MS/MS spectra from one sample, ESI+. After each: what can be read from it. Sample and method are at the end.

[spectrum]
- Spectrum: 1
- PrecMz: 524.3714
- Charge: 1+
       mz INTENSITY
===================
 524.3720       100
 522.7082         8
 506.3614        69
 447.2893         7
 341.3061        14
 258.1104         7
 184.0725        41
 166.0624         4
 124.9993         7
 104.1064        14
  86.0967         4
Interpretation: Lipid: LPC 18:0 (C26H54NO7P, [M+H]+). Elutes at 142 s.
Peaks:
- 86.0967 C5H12N+
- 104.1064 C5H14NO+
- 124.9993 C2H6O4P+
- 166.0624 C5H13NO3P+
- 184.0725 C5H15NO4P+
- 506.3614 C26H53NO6P+
- 524.3720 precursor

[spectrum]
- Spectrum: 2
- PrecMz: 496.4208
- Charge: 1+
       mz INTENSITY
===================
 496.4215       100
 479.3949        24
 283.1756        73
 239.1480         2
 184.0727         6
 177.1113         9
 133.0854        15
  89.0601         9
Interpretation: Likely formula C26H54O7 ([M+NH4]+, ion C26H58NO7+). Class: Organooxygen compounds. Elutes at 147 s.
Peaks:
- 283.1756 C12H27O7+
- 479.3949 C26H55O7+
- 496.4215 precursor
Structure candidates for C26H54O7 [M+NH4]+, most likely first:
- 3,6,9,12,15,18-Hexaoxadotriacontan-1-ol, CCCCCCCCCCCCCCOCCOCCOCCOCCOCCOCCO 30%
- CCCCCCCCCCCCC(C)OCCOCCOCCOCCOCCOCCO (in silico) 7%
- not listed 63%

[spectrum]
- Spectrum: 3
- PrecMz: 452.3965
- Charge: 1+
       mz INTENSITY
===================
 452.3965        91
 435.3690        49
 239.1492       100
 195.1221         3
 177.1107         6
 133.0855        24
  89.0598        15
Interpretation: Likely formula C24H50O6 ([M+NH4]+, ion C24H54NO6+). Class: Organooxygen compounds. Elutes at 152 s.
Peaks:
- 239.1492 C10H23O6+
- 435.3690 C24H51O6+
- 452.3965 precursor
Structure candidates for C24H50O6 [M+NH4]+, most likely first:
- CCCCCCCCCCCCCCOCCOCCOCCOCCOCCO 43%
- CCCCCCCCCCCCC(C)OCCOCCOCCOCCOCCO (in silico) 5%
- not listed 52%

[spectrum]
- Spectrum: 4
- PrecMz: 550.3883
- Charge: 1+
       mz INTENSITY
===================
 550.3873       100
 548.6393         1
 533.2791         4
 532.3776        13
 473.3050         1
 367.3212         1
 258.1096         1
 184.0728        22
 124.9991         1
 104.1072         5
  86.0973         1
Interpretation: Level 3: LPC 20:1 | C28H56NO7P | [M+H]+. Elutes at 155 s.
Peaks:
- 104.1072 C5H14NO+
- 184.0728 C5H15NO4P+
- 367.3212 C23H43O3+
- 532.3776 C28H55NO6P+
- 550.3873 precursor

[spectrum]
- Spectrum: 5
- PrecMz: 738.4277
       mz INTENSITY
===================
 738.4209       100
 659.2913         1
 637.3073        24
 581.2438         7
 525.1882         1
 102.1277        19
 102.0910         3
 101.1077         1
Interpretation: Not annotated. Elutes at 158 s.

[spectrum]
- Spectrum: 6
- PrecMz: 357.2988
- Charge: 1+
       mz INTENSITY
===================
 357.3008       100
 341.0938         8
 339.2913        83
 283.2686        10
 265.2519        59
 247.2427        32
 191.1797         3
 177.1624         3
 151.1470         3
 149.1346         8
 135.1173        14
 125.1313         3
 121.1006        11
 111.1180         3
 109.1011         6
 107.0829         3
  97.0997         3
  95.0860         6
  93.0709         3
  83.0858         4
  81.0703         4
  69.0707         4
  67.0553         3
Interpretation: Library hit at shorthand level: MG 18:1 | C21H40O4 | [M+H]+. The chain is known only by its carbons and double bonds. Belongs to monoacylglycerol. Elutes at 169 s.
Peaks:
- 69.0707 C5H9+
- 81.0703 C6H9+
- 83.0858 C6H11+
- 95.0860 C7H11+
- 97.0997 C7H13+
- 109.1011 C8H13+
- 121.1006 C9H13+
- 125.1313 C9H17+
- 135.1173 C10H15+
- 151.1470 C11H19+
- 177.1624 C13H21+
- 191.1797 C14H23+
- 247.2427 C18H31+
- 265.2519 C18H33O+
- 357.3008 precursor

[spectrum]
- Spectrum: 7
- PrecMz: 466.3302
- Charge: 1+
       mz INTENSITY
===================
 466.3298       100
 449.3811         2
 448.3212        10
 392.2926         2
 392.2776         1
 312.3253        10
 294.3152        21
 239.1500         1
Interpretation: Likely formula C23H48NO6P ([M+H]+, ion C23H49NO6P+). Class: Glycerophospholipids. Elutes at 175 s.
Peaks:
- 294.3152 C20H40N+
- 312.3253 C20H42NO+
- 392.2926 C20H43NO4P+
- 466.3298 precursor

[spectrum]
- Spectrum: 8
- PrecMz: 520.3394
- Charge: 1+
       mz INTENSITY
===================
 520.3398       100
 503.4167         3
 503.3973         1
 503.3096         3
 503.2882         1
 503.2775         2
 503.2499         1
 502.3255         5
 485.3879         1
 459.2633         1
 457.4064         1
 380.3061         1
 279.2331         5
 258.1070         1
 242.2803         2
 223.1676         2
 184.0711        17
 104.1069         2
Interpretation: Fragments are those of a lysophosphatidylcholine. Mass fits LPC 18:2, C26H50NO7P, as [M+H]+. The chain is known only by its carbons and double bonds. Elutes at 177 s.
Peaks:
- 104.1069 C5H14NO+
- 184.0711 C9H12O4+•
- 223.1676 C14H23O2+
- 502.3255 C26H49NO6P+
- 503.3096 C26H48O7P+
- 520.3398 precursor

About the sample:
Organism: Mus musculus
Study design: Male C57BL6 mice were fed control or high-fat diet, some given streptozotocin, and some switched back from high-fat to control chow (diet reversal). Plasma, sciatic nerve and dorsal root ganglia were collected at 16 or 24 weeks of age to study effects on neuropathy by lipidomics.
Material: plasma
Time: 16 weeks of age
Strain: C57BL/6
Treatment: control diet
Data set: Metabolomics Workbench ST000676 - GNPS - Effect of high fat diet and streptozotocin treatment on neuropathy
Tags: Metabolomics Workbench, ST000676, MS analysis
